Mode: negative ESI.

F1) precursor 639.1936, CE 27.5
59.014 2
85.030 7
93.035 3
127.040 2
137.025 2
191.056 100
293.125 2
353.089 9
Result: Best formula C29H36O16 as [M-H]-; not identified further.
Annotated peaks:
- 353.089 = C16H17O9-
- 191.056 = C7H11O6-
- 85.030 = C4H5O2-

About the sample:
Species named by the depositors: Prunus persica
Mass spectrometer: Q Exactive
Title: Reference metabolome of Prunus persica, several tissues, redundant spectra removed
